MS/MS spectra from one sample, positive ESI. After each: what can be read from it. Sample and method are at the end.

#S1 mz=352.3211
79.0544 8 C6H7+
81.0700 72 C6H9+
83.0856 22 C6H11+
93.0699 10 C7H9+
95.0855 77 C7H11+
97.0648 5 C6H9O+
97.1011 18 C7H13+
107.0855 11 C8H11+
109.1012 47 C8H13+
111.1167 6 C8H15+
119.0855 5 C9H11+
121.1011 16 C9H13+
123.1168 25 C9H15+
133.1010 6 C10H13+
135.1167 12 C10H15+
137.1324 12 C10H17+
147.1168 7 C11H15+
149.1324 8 C11H17+
151.1481 5 C11H19+
153.1274 7 C10H17O+
161.1324 5 C12H17+
163.1480 6 C12H19+
173.1324 7 C13H17+
187.1480 6 C14H19+
307.2983 8 C21H39O+ loss of CH3NO
317.2834 19 C22H37O+ loss of H2O + NH3
335.2940 100 C22H39O2+ loss of NH3
352.3211 22 precursor
Interpretation: Composition C22H42NO2+; not identified further. RT 809 s.

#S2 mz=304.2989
91.0541 35 C7H7+
200.9078 2
212.2371 23 C14H30N+ loss of C7H8
252.9593 2
279.8676 2
304.2989 100 precursor
Interpretation: Composition C21H38N+; not identified further. RT 834 s.

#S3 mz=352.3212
79.0545 5 C6H7+
81.0700 54 C6H9+
83.0856 25 C6H11+
93.0699 13 C7H9+
95.0855 59 C7H11+
97.0648 7 C6H9O+
97.1012 16 C7H13+
107.0855 12 C8H11+
109.1012 33 C8H13+
121.1011 15 C9H13+
123.1168 18 C9H15+
131.0856 5 C10H11+
133.1011 7 C10H13+
135.1166 14 C10H15+
137.1326 9 C10H17+
149.1324 13 C11H17+
151.1483 5 C11H19+
159.1166 5 C12H15+
163.1481 5 C12H19+
167.1431 7 C11H19O+
173.1325 8 C13H17+
195.1380 4 C12H19O2+
212.1645 5 C12H22NO2+
299.2727 7 C22H35+ loss of 2 H2O + NH3
307.2990 10 C21H39O+ loss of CH3NO
317.2836 22 C22H37O+ loss of H2O + NH3
335.2941 100 C22H39O2+ loss of NH3
352.3215 23 precursor
Interpretation: Composition C22H42NO2+; not identified further. RT 815 s.

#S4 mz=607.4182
103.8688 2
105.9330 2
115.0863 3
331.0345 2
337.2536 2
375.2498 15 C21H36NaO4+
393.2612 47
421.2565 3 C22H38NaO6+
589.4066 4 C33H58NaO7+ loss of H2O
607.4199 100 precursor
Interpretation: C33H60NaO8+; most likely C33H60O8 as [M+Na]+. No structure assigned. RT 854 s.
Candidates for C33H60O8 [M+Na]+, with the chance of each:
- Antibiotic X 14889A, CCC(C(=O)C(C)C(O)C(C)C1OC(O)(CC)C(C)CC1C)C1OC(C)(C2(O)OC(CC)(C(C)O)CC2C)CC1C: 0.48
- other: 0.52

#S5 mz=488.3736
109.1012 6 C8H13+
149.1323 5 C11H17+
195.1377 14 C12H19O2+
311.2000 6
367.2633 83
453.3359 100 C30H45O3+ loss of H2O + NH3
488.3708 7 precursor
Interpretation: C30H50NO4+; most likely C30H46O4 as [M+NH4]+. No structure assigned. RT 831 s.

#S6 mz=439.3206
95.0854 2 C7H11+
167.1436 2 C11H19O+
177.0907 14 C11H13O2+
233.1536 54 C15H21O2+
297.1842 2 C20H25O2+
327.1938 3 C21H27O3+
353.2475 15 C24H33O2+ loss of C5H10O
383.2586 16 C25H35O3+ loss of C4H8
439.3208 100 precursor
Interpretation: C29H43O3+; most likely C29H42O3 as [M+H]+. No structure assigned. RT 811 s.
Candidates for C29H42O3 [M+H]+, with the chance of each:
- bis(3,5-ditert-butyl-4-hydroxyphenyl)methanone, CC(C)(C)c1cc(C(=O)c2cc(C(C)(C)C)c(O)c(C(C)(C)C)c2)cc(C(C)(C)C)c1O: 0.30
- (2,4-ditert-butylphenyl) 3,5-ditert-butyl-4-hydroxybenzoate, CC(C)(C)c1ccc(OC(=O)c2cc(C(C)(C)C)c(O)c(C(C)(C)C)c2)c(C(C)(C)C)c1: 0.22
- bis(2,6-ditert-butyl-4-hydroxyphenyl)methanone, CC(C)(C)c1cc(O)cc(C(C)(C)C)c1C(=O)c1c(C(C)(C)C)cc(O)cc1C(C)(C)C: 0.07
- bis(2,5-ditert-butyl-4-hydroxyphenyl)methanone, CC(C)(C)c1cc(C(=O)c2cc(C(C)(C)C)c(O)cc2C(C)(C)C)c(C(C)(C)C)cc1O: 0.04
- bis(2,3-ditert-butyl-4-hydroxyphenyl)methanone, CC(C)(C)c1c(O)ccc(C(=O)c2ccc(O)c(C(C)(C)C)c2C(C)(C)C)c1C(C)(C)C: 0.04
- other: 0.33

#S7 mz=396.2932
152.0525 6 C8H10NS+
336.2718 15 C21H38NS+ loss of C2H4O2
346.2564 15 C22H36NS+ loss of CH6O2
364.2670 100 C22H38NOS+ loss of CH4O
396.2923 24 precursor
Interpretation: C23H42NO2S+; most likely C23H41NO2S as [M+H]+. No structure assigned. RT 832 s.

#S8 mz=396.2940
152.0534 8 C8H10NS+
336.2708 15 C21H38NS+ loss of C2H4O2
346.2574 12 C22H36NS+ loss of CH6O2
364.2669 100 C22H38NOS+ loss of CH4O
396.2923 24 precursor
Interpretation: C23H42NO2S+; most likely C23H41NO2S as [M+H]+. No structure assigned. RT 820 s.

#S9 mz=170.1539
111.1169 18 C8H15+ loss of C2H5NO
128.1433 100 C8H18N+ loss of C2H2O
170.1541 82 precursor
Interpretation: C10H20NO+; most likely C10H19NO as [M+H]+. No structure assigned. RT 846 s.

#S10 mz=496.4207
89.0597 100
133.0859 67
177.1120 21
195.1229 5 C8H19O5+
283.1745 60 C12H27O7+
Interpretation: C26H58NO7+; most likely C26H54O7 as [M+NH4]+. No structure assigned. Class: Organooxygen compounds. RT 819 s.
Candidates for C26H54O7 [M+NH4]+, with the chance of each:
- 3,6,9,12,15,18-Hexaoxadotriacontan-1-ol, CCCCCCCCCCCCCCOCCOCCOCCOCCOCCOCCO: 0.30
- CCCCCCCCCCCCC(C)OCCOCCOCCOCCOCCOCCO (in silico): 0.07
- other: 0.63

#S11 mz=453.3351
95.0851 4 C7H11+
101.0709 8
109.1012 9 C8H13+
139.0752 6 C8H11O2+
167.1427 6 C11H19O+
195.1380 13 C12H19O2+
311.1992 22 C21H27O2+
367.2633 100 C25H35O2+ loss of C5H10O
453.3343 25 precursor
Interpretation: Composition C30H45O3+; not identified further. RT 825 s.

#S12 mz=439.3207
95.0854 5 C7H11+
109.1010 6 C8H13+
139.0751 5 C8H11O2+
195.1383 11 C12H19O2+
219.1744 8 C15H23O+
233.1535 14 C15H21O2+
257.1894 6 C18H25O+
297.1841 16 C20H25O2+
353.2477 100 C24H33O2+ loss of C5H10O
439.3219 47 precursor
Interpretation: Composition C29H43O3+; not identified further. RT 805 s.

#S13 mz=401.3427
81.0699 12 C6H9+
83.0859 3 C6H11+
93.0699 2 C7H9+
95.0854 13 C7H11+
105.0701 2 C8H9+
107.0497 1
107.0857 4 C8H11+
109.1013 7 C8H13+
121.1012 3 C9H13+
123.1171 3 C9H15+
133.1011 2 C10H13+
135.1170 4 C10H15+
145.1013 2 C11H13+
147.1175 4 C11H15+
149.1331 1 C11H17+
157.1018 4 C12H13+
159.1173 5 C12H15+
173.1332 2 C13H17+
175.1119 8 C12H15O+
213.1638 2 C16H21+
219.1745 6
253.1957 2
289.1441 3
345.2062 6
360.2892 2
365.3203 9 C27H41+ loss of 2 H2O
383.3307 15 C27H43O+ loss of H2O
401.3434 100 precursor
Interpretation: C27H44O2, [M+H]+: 7-Oxocholesterol or an isomer (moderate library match). C1CC2(C)C(=CC(=O)C3C2CCC2(C)C(C(C)CCCC(C)C)CCC32)CC1O Alternative with the same formula: Calcidiol (C=C1CCC(O)CC1=CC=C1CCCC2(C)C1CCC2C(C)CCCC(C)(C)O). RT 801 s.

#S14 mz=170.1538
111.1168 24 C8H15+ loss of C2H5NO
128.1434 100 C8H18N+ loss of C2H2O
170.1538 83 precursor
Interpretation: C10H20NO+; most likely C10H19NO as [M+H]+. No structure assigned. RT 852 s.
Candidates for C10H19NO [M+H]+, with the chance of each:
- 1-(azonan-1-yl)ethanone, CC(=O)N1CCCCCCCC1: 0.14
- other: 0.86

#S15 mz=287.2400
77.0058 8 C2H5OS+
81.0699 2 C6H9+
83.0856 13 C6H11+
85.1012 5 C6H13+
87.0264 3 C4H7S+
91.0212 4 C3H7OS+
95.0857 3 C7H11+
97.1012 12 C7H13+
101.0420 3 C5H9S+
105.0369 2 C4H9OS+
109.1011 3 C8H13+
111.1170 5 C8H15+
115.0580 2 C6H11S+
119.0527 2 C5H11OS+
123.1168 1 C9H15+
125.1325 1 C9H17+
129.0729 1 C7H13S+
133.0684 2 C6H13OS+
147.0840 2 C7H15OS+
161.0996 1 C8H17OS+
175.1151 2 C9H19OS+
189.1310 2 C10H21OS+ loss of C7H14
199.1510 1 C12H23S+ loss of C5H12O
203.1477 1 C11H23OS+ loss of C6H12
217.1615 2 C12H25OS+ loss of C5H10
231.1759 1
269.2293 1 C17H33S+ loss of H2O
287.2397 100 precursor
Interpretation: C17H35OS+; most likely C17H34OS as [M+H]+. No structure assigned. RT 804 s.

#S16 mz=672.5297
87.0442 28 C4H7O2+
89.0597 100 C4H9O2+
133.0858 78 C6H13O3+
177.1118 23 C8H17O4+
459.2790 21 C20H43O11+
Interpretation: C34H74NO11+; most likely C34H70O11 as [M+NH4]+. No structure assigned. Class: Organooxygen compounds. RT 813 s.
Candidates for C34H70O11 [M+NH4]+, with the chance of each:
- CCCCCCCCCCCCCCOCCOCCOCCOCCOCCOCCOCCOCCOCCOCCO: 0.28
- CCCCCCCCCCCCC(C)OCCOCCOCCOCCOCCOCCOCCOCCOCCOCCO (in silico): 0.05
- other: 0.67

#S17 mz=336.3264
79.0544 14 C6H7+
81.0700 93 C6H9+
83.0856 60 C6H11+
91.0541 11 C7H7+
93.0699 23 C7H9+
95.0855 100 C7H11+
97.0648 15 C6H9O+
97.1011 51 C7H13+
100.0756 15 C5H10NO+
105.0699 15 C8H9+
107.0854 26 C8H11+
109.1012 65 C8H13+
111.0804 12 C7H11O+
111.1169 21 C8H15+
114.0914 14 C6H12NO+
119.0854 17 C9H11+
121.1011 37 C9H13+
123.1168 37 C9H15+
133.1011 27 C10H13+
135.1167 27 C10H15+
137.1324 16 C10H17+
147.1167 21 C11H15+
149.1324 19 C11H17+
161.1325 19 C12H17+
175.1480 14 C13H19+
301.2884 48 C22H37+ loss of H2O + NH3
319.2991 75 C22H39O+ loss of NH3
336.3258 30 precursor
Interpretation: C22H42NO+; most likely C22H41NO as [M+H]+. No structure assigned. RT 800 s.

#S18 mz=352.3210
79.0543 19 C6H7+
81.0700 87 C6H9+
83.0857 34 C6H11+
93.0698 35 C7H9+
95.0855 79 C7H11+
97.1009 38 C7H13+
105.0699 9 C8H9+
107.0856 37 C8H11+
109.1012 53 C8H13+
111.1168 19 C8H15+
119.0855 17 C9H11+
121.1010 100 C9H13+
123.1172 27 C9H15+
131.0854 18 C10H11+
133.1010 9 C10H13+
135.1167 72 C10H15+
145.1013 9 C11H13+
149.1324 28 C11H17+
159.1168 9 C12H15+
163.1478 9 C12H19+
173.1324 9 C13H17+
193.1942 7 C14H25+
207.2113 8 C15H27+
289.2889 46 C21H37+ loss of CH5NO2
299.2727 58 C22H35+ loss of 2 H2O + NH3
317.2831 44 C22H37O+ loss of H2O + NH3
335.2943 47 C22H39O2+ loss of NH3
352.3204 8 precursor
Interpretation: Composition C22H42NO2+; not identified further. RT 841 s.

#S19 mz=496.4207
89.0598 100
133.0859 62
177.1121 20
195.1227 4 C8H19O5+
283.1747 53 C12H27O7+
Interpretation: C26H58NO7+; most likely C26H54O7 as [M+NH4]+. No structure assigned. Class: Organooxygen compounds. RT 806 s.
Candidates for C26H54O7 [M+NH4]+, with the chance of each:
- 3,6,9,12,15,18-Hexaoxadotriacontan-1-ol, CCCCCCCCCCCCCCOCCOCCOCCOCCOCCOCCO: 0.30
- CCCCCCCCCCCCC(C)OCCOCCOCCOCCOCCOCCO (in silico): 0.07
- other: 0.63

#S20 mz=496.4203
89.0597 100
133.0859 68
177.1122 21
195.1227 5 C8H19O5+
239.1490 5 C10H23O6+
283.1747 60 C12H27O7+
Interpretation: C26H58NO7+; most likely C26H54O7 as [M+NH4]+. No structure assigned. RT 813 s.
Candidates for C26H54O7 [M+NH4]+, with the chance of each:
- 3,6,9,12,15,18-Hexaoxadotriacontan-1-ol, CCCCCCCCCCCCCCOCCOCCOCCOCCOCCOCCO: 0.30
- CCCCCCCCCCCCC(C)OCCOCCOCCOCCOCCOCCO (in silico): 0.07
- other: 0.63

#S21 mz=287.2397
77.0058 6 C2H5OS+
81.0700 5 C6H9+
83.0857 10 C6H11+
85.1011 5 C6H13+
87.0263 7 C4H7S+
91.0212 2 C3H7OS+
95.0855 3 C7H11+
97.1012 14 C7H13+
101.0420 2 C5H9S+
105.0371 1 C4H9OS+
109.1011 3 C8H13+
111.1167 7 C8H15+
115.0575 2 C6H11S+
123.1166 1 C9H15+
129.0728 1 C7H13S+
133.0683 1 C6H13OS+
143.0895 1 C8H15S+
147.0834 1 C7H15OS+
149.0962 1
157.1409 1
161.0994 2 C8H17OS+
175.1155 1 C9H19OS+
189.1315 1 C10H21OS+ loss of C7H14
192.0336 1
203.1462 1 C11H23OS+ loss of C6H12
217.1605 1
269.2271 1
287.2395 100 precursor
Interpretation: C17H35OS+; most likely C17H34OS as [M+H]+. No structure assigned. RT 810 s.

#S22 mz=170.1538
111.1167 24 C8H15+ loss of C2H5NO
128.1433 100 C8H18N+ loss of C2H2O
170.1540 82 precursor
Interpretation: C10H20NO+; most likely C10H19NO as [M+H]+. No structure assigned. RT 841 s.
Candidates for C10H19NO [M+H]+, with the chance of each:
- 1-(azonan-1-yl)ethanone, CC(=O)N1CCCCCCCC1: 0.14
- other: 0.86
